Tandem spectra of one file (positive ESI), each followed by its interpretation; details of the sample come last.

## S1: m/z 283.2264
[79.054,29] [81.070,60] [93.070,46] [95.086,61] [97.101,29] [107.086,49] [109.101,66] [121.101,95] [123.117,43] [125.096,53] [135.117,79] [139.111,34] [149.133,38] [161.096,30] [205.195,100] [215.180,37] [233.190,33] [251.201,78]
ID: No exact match. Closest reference: FA 16:1 methyl ester ([M+H]+ 269.2475), shifted by +13.9793 (+O -H2). (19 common, 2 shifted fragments) Ion C17H31O3+, neutral C17H30O3. The link is tentative. It comes off at 10.8 min.
Peak assignments: 81.070: C6H9+; 93.070: C7H9+ loss of C10H22O3; 95.086: C7H11+ loss of C10H20O3; 97.101: C7H13+ loss of C10H18O3; 107.086: C8H11+ loss of C9H20O3; 109.101: C8H13+ loss of C9H18O3; 121.101: C9H13+ loss of C8H18O3; 123.117: C9H15+ loss of C8H16O3; 125.096: C8H13O+ loss of C9H18O2; 135.117: C10H15+ loss of C7H16O3; 139.111: C9H15O+ loss of C8H16O2; 149.133: C11H17+ loss of C6H14O3; 233.190: C16H25O+ loss of CH6O2; 251.201: C16H27O2+ loss of CH4O

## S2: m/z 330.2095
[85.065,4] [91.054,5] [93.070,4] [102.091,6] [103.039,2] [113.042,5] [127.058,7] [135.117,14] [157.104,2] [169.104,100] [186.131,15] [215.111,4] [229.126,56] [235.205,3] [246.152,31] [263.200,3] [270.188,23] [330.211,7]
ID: C17H32NO3S+; most likely C17H31NO3S as [M+H]+. No structure assigned. Likely class: Carboxylic acids and derivatives. Confidence 0.92. It comes off at 10.5 min.
Peak assignments: 91.054: C7H7+; 93.070: C7H9+; 102.091: C5H12NO+; 113.042: C6H9S+; 127.058: C7H11S+; 135.117: C10H15+ loss of C7H17NO3S; 169.104: C10H17S+ loss of C7H15NO3; 186.131: C10H20NS+ loss of C7H12O3; 229.126: C12H21O2S+ loss of C5H11NO; 246.152: C12H24NO2S+ loss of C5H8O; 270.188: C15H28NOS+ loss of C2H4O2; 330.211: precursor

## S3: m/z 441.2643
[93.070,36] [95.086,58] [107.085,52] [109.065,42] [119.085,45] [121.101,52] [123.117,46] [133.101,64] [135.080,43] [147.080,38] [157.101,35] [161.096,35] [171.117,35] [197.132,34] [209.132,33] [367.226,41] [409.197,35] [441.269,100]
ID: Composition C27H37O5+; not identified further. Confidence 0.98. It comes off at 10.3 min.
Peak assignments: 93.070: C7H9+; 95.086: C7H11+; 107.085: C8H11+; 109.065: C7H9O+; 119.085: C9H11+; 121.101: C9H13+; 123.117: C9H15+; 133.101: C10H13+; 135.080: C9H11O+; 147.080: C10H11O+; 157.101: C12H13+; 161.096: C11H13O+; 171.117: C13H15+; 197.132: C15H17+; 209.132: C16H17+; 367.226: C24H31O3+ loss of C3H6O2; 441.269: precursor

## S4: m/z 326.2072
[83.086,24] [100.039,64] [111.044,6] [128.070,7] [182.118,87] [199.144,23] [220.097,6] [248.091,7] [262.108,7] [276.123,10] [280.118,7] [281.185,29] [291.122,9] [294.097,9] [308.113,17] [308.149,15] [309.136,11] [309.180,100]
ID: Composition C16H28N3O4+; not identified further. Confidence 0.92. It comes off at 4.1 min.
Peak assignments: 83.086: C6H11+; 100.039: C4H6NO2+; 111.044: C6H7O2+; 128.070: C6H10NO2+ loss of C10H18N2O2; 182.118: C10H16NO2+ loss of C6H12N2O2; 199.144: C10H19N2O2+ loss of C6H9NO2; 281.185: C15H25N2O3+ loss of CH3NO; 309.180: C16H25N2O4+ loss of NH3

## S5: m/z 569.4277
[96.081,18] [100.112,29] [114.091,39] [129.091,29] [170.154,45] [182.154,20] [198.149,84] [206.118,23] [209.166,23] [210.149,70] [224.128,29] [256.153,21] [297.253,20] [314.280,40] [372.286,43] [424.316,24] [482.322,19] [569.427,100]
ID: C30H57N4O6+; most likely C30H56N4O6 as [M+H]+. No structure assigned. Likely class: Fatty Acyls. Confidence 0.99. It comes off at 7.4 min.
Peak assignments: 96.081: C6H10N+; 100.112: C6H14N+; 114.091: C6H12NO+; 129.091: C7H13O2+; 170.154: C10H20NO+; 182.154: C11H20NO+; 198.149: C11H20NO2+; 206.118: C12H16NO2+; 209.166: C12H21N2O+; 210.149: C12H20NO2+; 224.128: C12H18NO3+; 256.153: C13H22NO4+; 297.253: C17H33N2O2+; 314.280: C17H36N3O2+; 372.286: C19H38N3O4+ loss of C11H19NO2; 424.316: C23H42N3O4+ loss of C7H15NO2; 482.322: C25H44N3O6+ loss of C5H13N; 569.427: precursor

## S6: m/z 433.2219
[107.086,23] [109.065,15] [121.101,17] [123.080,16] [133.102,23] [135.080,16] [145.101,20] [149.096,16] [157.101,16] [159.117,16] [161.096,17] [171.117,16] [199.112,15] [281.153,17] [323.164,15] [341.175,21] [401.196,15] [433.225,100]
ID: No annotation. It comes off at 9.7 min.

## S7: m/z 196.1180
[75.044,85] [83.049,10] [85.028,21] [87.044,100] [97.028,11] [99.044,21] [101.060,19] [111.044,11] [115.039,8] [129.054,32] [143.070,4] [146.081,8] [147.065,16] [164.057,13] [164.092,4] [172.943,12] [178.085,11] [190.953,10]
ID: C7H18NO5+; most likely C7H14O5 as [M+NH4]+. No structure assigned. Likely class: Organooxygen compounds. Confidence 0.96. It comes off at 0.9 min.
Ranked candidates for C7H14O5 [M+NH4]+: 0.04 2-(dimethoxymethyl)oxolane-3,4-diol, COC(OC)C1OCC(O)C1O; 0.03 5-(hydroxymethyl)-2,4-dimethoxyoxolan-3-ol, COC1OC(CO)C(OC)C1O; 0.03 2-(hydroxymethyl)-4,5-dimethoxyoxolan-3-ol, COC1OC(CO)C(O)C1OC; 0.90 none of these
Peak assignments: 75.044: C3H7O2+ loss of C4H11NO3; 83.049: C5H7O+ loss of C2H11NO4; 85.028: C4H5O2+ loss of C3H13NO3; 87.044: C4H7O2+ loss of C3H11NO3; 97.028: C5H5O2+ loss of C2H13NO3; 99.044: C5H7O2+ loss of C2H11NO3; 101.060: C5H9O2+ loss of C2H9NO3; 111.044: C6H7O2+ loss of CH11NO3; 115.039: C5H7O3+ loss of C2H11NO2; 129.054: C6H9O3+ loss of CH9NO2; 147.065: C6H11O4+ loss of CH7NO

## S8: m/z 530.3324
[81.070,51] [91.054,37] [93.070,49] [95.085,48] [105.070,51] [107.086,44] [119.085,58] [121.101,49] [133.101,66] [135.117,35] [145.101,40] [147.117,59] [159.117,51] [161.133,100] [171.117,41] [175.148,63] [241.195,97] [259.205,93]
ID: Level 3: related to the [M+NH4]+ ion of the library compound, C=C1C(OC2OC(CO)C(O)C(O)C2O)CC2C(C)(C)C(O)CCC2(C)C1CCC(C)=CCO, with +CO (+27.9949 Da). (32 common, 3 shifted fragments) Ion C27H48NO9+, neutral C27H44O9. The scaffold is a hypothesis. It comes off at 9.9 min.
Peak assignments: 81.070: C6H9+; 91.054: C7H7+; 93.070: C7H9+; 95.085: C7H11+; 105.070: C8H9+; 107.086: C8H11+; 119.085: C9H11+; 121.101: C9H13+; 133.101: C10H13+; 135.117: C10H15+; 145.101: C11H13+; 147.117: C11H15+; 159.117: C12H15+; 161.133: C12H17+; 171.117: C13H15+; 175.148: C13H19+; 241.195: C18H25+

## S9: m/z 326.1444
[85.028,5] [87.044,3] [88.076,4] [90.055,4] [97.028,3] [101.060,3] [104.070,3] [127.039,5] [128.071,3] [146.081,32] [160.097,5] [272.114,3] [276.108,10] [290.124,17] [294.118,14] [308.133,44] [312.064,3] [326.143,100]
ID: C12H24NO9+; most likely C12H23NO9 as [M+H]+. No structure assigned. Likely class: Organooxygen compounds. Confidence 0.97. It comes off at 0.8 min.
Peak assignments: 85.028: C4H5O2+; 87.044: C4H7O2+; 88.076: C4H10NO+; 90.055: C3H8NO2+; 97.028: C5H5O2+; 101.060: C5H9O2+; 104.070: C4H10NO2+; 127.039: C6H7O3+ loss of C6H17NO6; 128.071: C6H10NO2+ loss of C6H14O7; 146.081: C6H12NO3+ loss of C6H12O6; 160.097: C7H14NO3+ loss of C5H10O6; 276.108: C11H18NO7+ loss of CH6O2; 290.124: C12H20NO7+ loss of 2 H2O; 294.118: C11H20NO8+ loss of CH4O; 308.133: C12H22NO8+ loss of H2O; 326.143: precursor

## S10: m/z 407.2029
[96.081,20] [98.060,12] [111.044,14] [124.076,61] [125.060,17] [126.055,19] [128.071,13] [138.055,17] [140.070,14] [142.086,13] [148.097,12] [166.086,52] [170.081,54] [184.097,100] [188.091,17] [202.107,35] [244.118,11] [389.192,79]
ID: C17H31N2O9+; most likely C17H30N2O9 as [M+H]+. No structure assigned. Confidence 0.83. It comes off at 0.9 min.
Peak assignments: 96.081: C6H10N+; 98.060: C5H8NO+; 111.044: C6H7O2+; 124.076: C7H10NO+; 125.060: C7H9O2+; 126.055: C6H8NO2+; 128.071: C6H10NO2+; 138.055: C7H8NO2+; 140.070: C7H10NO2+; 142.086: C7H12NO2+; 148.097: C6H14NO3+; 166.086: C9H12NO2+; 170.081: C8H12NO3+; 184.097: C9H14NO3+; 188.091: C8H14NO4+; 202.107: C9H16NO4+; 244.118: C11H18NO5+ loss of C6H13NO4; 389.192: C17H29N2O8+ loss of H2O

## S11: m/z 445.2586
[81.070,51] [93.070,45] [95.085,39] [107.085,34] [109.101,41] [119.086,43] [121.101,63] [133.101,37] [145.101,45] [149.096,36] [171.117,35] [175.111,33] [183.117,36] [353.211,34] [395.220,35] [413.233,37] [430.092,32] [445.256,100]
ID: Composition C26H37O6+; not identified further. Confidence 0.97. It comes off at 10.3 min.
Peak assignments: 81.070: C6H9+; 93.070: C7H9+; 95.085: C7H11+; 107.085: C8H11+; 109.101: C8H13+; 119.086: C9H11+; 121.101: C9H13+; 133.101: C10H13+; 145.101: C11H13+; 149.096: C10H13O+; 171.117: C13H15+; 175.111: C12H15O+; 183.117: C14H15+; 353.211: C23H29O3+ loss of C3H8O3; 395.220: C25H31O4+ loss of CH6O2; 413.233: C25H33O5+ loss of CH4O; 445.256: precursor

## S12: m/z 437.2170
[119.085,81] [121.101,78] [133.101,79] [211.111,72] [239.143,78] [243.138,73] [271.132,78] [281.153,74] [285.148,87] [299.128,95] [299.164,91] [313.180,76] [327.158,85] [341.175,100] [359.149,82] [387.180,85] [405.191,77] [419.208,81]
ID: C23H33O8+; most likely C23H32O8 as [M+H]+. No structure assigned. Confidence 0.83. It comes off at 8.6 min.
Peak assignments: 119.085: C9H11+; 121.101: C9H13+; 133.101: C10H13+; 211.111: C15H15O+; 239.143: C17H19O+ loss of C6H14O7; 243.138: C16H19O2+ loss of C7H14O6; 271.132: C17H19O3+ loss of C6H14O5; 285.148: C18H21O3+ loss of C5H12O5; 299.164: C19H23O3+ loss of C4H10O5; 313.180: C20H25O3+ loss of C3H8O5; 327.158: C20H23O4+ loss of C3H10O4; 341.175: C21H25O4+ loss of C2H8O4; 359.149: C20H23O6+ loss of C3H10O2; 387.180: C22H27O6+ loss of CH6O2; 405.191: C22H29O7+ loss of CH4O; 419.208: C23H31O7+ loss of H2O

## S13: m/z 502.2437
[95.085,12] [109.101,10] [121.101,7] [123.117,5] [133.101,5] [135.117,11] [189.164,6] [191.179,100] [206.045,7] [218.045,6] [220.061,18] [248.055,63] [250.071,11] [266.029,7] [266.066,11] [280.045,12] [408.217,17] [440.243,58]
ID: Composition C27H36NO8+; not identified further. Confidence 0.97. It comes off at 10.3 min.
Peak assignments: 95.085: C7H11+; 109.101: C8H13+; 121.101: C9H13+; 123.117: C9H15+; 133.101: C10H13+; 135.117: C10H15+; 189.164: C14H21+; 191.179: C14H23+; 206.045: C10H8NO4+; 218.045: C11H8NO4+; 220.061: C11H10NO4+; 248.055: C12H10NO5+; 250.071: C12H12NO5+; 266.029: C11H8NO7+; 266.066: C12H12NO6+; 280.045: C12H10NO7+; 408.217: C25H30NO4+ loss of C2H6O4; 440.243: C26H34NO5+ loss of CH2O3

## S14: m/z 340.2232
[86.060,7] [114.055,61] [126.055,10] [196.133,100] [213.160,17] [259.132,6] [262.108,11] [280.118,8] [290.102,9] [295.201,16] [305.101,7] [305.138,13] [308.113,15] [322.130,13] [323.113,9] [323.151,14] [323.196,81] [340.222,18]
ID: Tentative composition C17H30N3O4+. Confidence 0.85. It comes off at 4.7 min.
Peak assignments: 86.060: C4H8NO+; 114.055: C5H8NO2+; 126.055: C6H8NO2+; 196.133: C11H18NO2+ loss of C6H12N2O2; 213.160: C11H21N2O2+ loss of C6H9NO2; 295.201: C16H27N2O3+ loss of CH3NO; 323.196: C17H27N2O4+ loss of NH3; 340.222: precursor

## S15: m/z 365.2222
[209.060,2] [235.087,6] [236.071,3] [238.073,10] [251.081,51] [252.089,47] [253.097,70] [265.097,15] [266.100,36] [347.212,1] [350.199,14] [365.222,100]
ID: C23H29N2O2+; most likely C23H28N2O2 as [M+H]+. No structure assigned. Likely class: Anthracenes. Confidence 0.98. It comes off at 11.6 min.
Ranked candidates for C23H28N2O2 [M+H]+: 0.47 1-(methylamino)-4-(octylamino)anthracene-9,10-dione, CCCCCCCCNc1ccc(NC)c2c1C(=O)c1ccccc1C2=O; 0.18 1-(2-ethylhexylamino)-4-(methylamino)anthracene-9,10-dione, CCCCC(CC)CNc1ccc(NC)c2c1C(=O)c1ccccc1C2=O; 0.35 none of these
Peak assignments: 235.087: C15H11N2O+ loss of C8H18O; 236.071: C15H10NO2+ loss of C8H19N; 238.073: C14H10N2O2+•; 251.081: C15H11N2O2+ loss of C8H18; 252.089: C15H12N2O2+•; 253.097: C15H13N2O2+ loss of C8H16; 265.097: C16H13N2O2+ loss of C7H16; 350.199: C22H26N2O2+•; 365.222: precursor

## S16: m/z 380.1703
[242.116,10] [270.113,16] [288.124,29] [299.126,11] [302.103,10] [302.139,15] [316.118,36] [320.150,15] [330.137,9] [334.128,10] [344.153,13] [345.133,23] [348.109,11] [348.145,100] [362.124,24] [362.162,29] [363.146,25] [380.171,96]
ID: Composition C19H26NO7+; not identified further. Confidence 0.99. It comes off at 4.3 min.
Peak assignments: 242.116: C15H16NO2+ loss of C4H10O5; 270.113: C16H16NO3+ loss of C3H10O4; 288.124: C16H18NO4+ loss of C3H8O3; 302.103: C16H16NO5+ loss of C3H10O2; 302.139: C17H20NO4+ loss of C2H6O3; 316.118: C17H18NO5+ loss of C2H8O2; 320.150: C17H22NO5+ loss of C2H4O2; 334.128: C17H20NO6+ loss of C2H6O; 345.133: C19H21O6+ loss of H2O + NH3; 348.145: C18H22NO6+ loss of CH4O; 380.171: precursor

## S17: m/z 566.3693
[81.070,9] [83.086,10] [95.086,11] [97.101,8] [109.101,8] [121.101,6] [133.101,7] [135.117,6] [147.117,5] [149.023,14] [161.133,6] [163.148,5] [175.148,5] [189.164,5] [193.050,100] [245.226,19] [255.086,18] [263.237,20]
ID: C31H52NO8+; most likely C31H48O8 as [M+NH4]+. No structure assigned. Confidence 0.98. It comes off at 11.2 min.
Peak assignments: 81.070: C6H9+; 83.086: C6H11+; 95.086: C7H11+; 97.101: C7H13+; 109.101: C8H13+; 121.101: C9H13+; 133.101: C10H13+; 135.117: C10H15+; 147.117: C11H15+; 149.023: C8H5O3+; 161.133: C12H17+; 163.148: C12H19+; 175.148: C13H19+; 189.164: C14H21+; 193.050: C10H9O4+; 245.226: C18H29+; 255.086: C12H15O6+; 263.237: C18H31O+

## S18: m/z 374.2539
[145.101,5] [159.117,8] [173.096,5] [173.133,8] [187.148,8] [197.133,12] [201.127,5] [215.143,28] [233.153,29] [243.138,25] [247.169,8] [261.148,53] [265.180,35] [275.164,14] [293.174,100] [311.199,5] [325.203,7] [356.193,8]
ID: C19H36NO6+; most likely C19H32O6 as [M+NH4]+. No structure assigned. Confidence 0.98. It comes off at 10.2 min.
Peak assignments: 145.101: C11H13+; 159.117: C12H15+; 173.096: C12H13O+; 173.133: C13H17+; 187.148: C14H19+ loss of C5H17NO6; 197.133: C15H17+ loss of C4H19NO6; 201.127: C14H17O+ loss of C5H19NO5; 243.138: C16H19O2+ loss of C3H17NO4; 247.169: C16H23O2+ loss of C3H13NO4; 261.148: C16H21O3+ loss of C3H15NO3; 265.180: C16H25O3+ loss of C3H11NO3; 275.164: C17H23O3+ loss of C2H13NO3; 293.174: C17H25O4+ loss of C2H11NO2

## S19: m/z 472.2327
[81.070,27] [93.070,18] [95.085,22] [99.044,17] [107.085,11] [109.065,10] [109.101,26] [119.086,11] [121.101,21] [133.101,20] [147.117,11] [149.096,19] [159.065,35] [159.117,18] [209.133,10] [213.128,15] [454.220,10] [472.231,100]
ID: Tentative composition C26H34NO7+. Confidence 0.54. It comes off at 10.3 min.
Peak assignments: 81.070: C6H9+; 93.070: C7H9+; 95.085: C7H11+; 99.044: C5H7O2+; 107.085: C8H11+; 109.065: C7H9O+; 109.101: C8H13+; 119.086: C9H11+; 121.101: C9H13+; 133.101: C10H13+; 147.117: C11H15+; 149.096: C10H13O+; 159.065: C7H11O4+; 159.117: C12H15+; 209.133: C16H17+; 213.128: C15H17O+; 454.220: C26H32NO6+ loss of H2O; 472.231: precursor

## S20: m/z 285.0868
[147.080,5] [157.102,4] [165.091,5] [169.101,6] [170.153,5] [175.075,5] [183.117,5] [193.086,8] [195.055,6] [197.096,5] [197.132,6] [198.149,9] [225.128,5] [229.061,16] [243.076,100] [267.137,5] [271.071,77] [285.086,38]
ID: C15H13N2O4+; most likely C15H12N2O4 as [M+H]+. No structure assigned. Confidence 0.93. It comes off at 8.3 min.
Ranked candidates for C15H12N2O4 [M+H]+: 0.37 dimethyl 9H-pyrido[3,4-b]indole-1,3-dicarboxylate, COC(=O)c1cc2c([nH]c3ccccc32)c(C(=O)OC)n1; 0.09 methyl 4-acetyloxy-9H-pyrido[3,4-b]indole-1-carboxylate, COC(=O)c1ncc(OC(C)=O)c2c1[nH]c1ccccc12; 0.03 methyl 6-methoxy-1-oxo-4H-4,7-phenanthroline-3-carboxylate, COC(=O)c1cc(=O)c2c(cc(OC)c3ncccc32)[nH]1; 0.51 none of these
Peak assignments: 157.102: C12H13+ loss of C3N2O4; 169.101: C13H13+ loss of C2N2O4; 175.075: C11H11O2+ loss of C4H2N2O2; 195.055: C12H7N2O+ loss of C3H6O3; 197.096: C14H13O+ loss of CN2O3; 229.061: C12H9N2O3+ loss of C3H4O; 243.076: C13H11N2O3+ loss of C2H2O; 271.071: C14H11N2O4+ loss of CH2; 285.086: precursor

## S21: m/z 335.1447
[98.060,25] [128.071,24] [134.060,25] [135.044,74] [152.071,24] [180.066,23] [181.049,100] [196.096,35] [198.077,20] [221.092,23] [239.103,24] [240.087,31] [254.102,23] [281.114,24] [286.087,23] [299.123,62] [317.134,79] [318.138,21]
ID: C13H23N2O8+; most likely C13H22N2O8 as [M+H]+. No structure assigned. Confidence 0.97. It comes off at 0.8 min.
Ranked candidates for C13H22N2O8 [M+H]+: 0.14 5,7-Di-N-acetyl-legionaminic acid, CC(=O)NC(C(C)O)C1OC(O)(C(=O)O)CC(O)C1NC(C)=O; 0.08 5,7-diacetamido-4,6,8-trihydroxy-2-oxononanoic acid, CC(=O)NC(C(C)O)C(O)C(NC(C)=O)C(O)CC(=O)C(=O)O; 0.78 none of these
Peak assignments: 98.060: C5H8NO+; 128.071: C6H10NO2+; 134.060: C8H8NO+; 135.044: C8H7O2+; 152.071: C8H10NO2+ loss of C5H13NO6; 180.066: C9H10NO3+ loss of C4H13NO5; 181.049: C9H9O4+ loss of C4H14N2O4; 196.096: C10H14NO3+ loss of C3H9NO5; 198.077: C9H12NO4+ loss of C4H11NO4; 221.092: C11H13N2O3+ loss of C2H10O5; 239.103: C11H15N2O4+ loss of C2H8O4; 240.087: C11H14NO5+ loss of C2H9NO3; 254.102: C12H16NO5+ loss of CH7NO3; 281.114: C13H17N2O5+ loss of 3 H2O; 299.123: C13H19N2O6+ loss of 2 H2O; 317.134: C13H21N2O7+ loss of H2O

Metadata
Source given for the study: environmental samples
Acquired on: Q Exactive
Material: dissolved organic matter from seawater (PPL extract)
Extract: solid phase extraction (PPL), methanol
Method: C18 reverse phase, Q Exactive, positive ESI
Study: Lab ETNP 2017 and 2018
Repository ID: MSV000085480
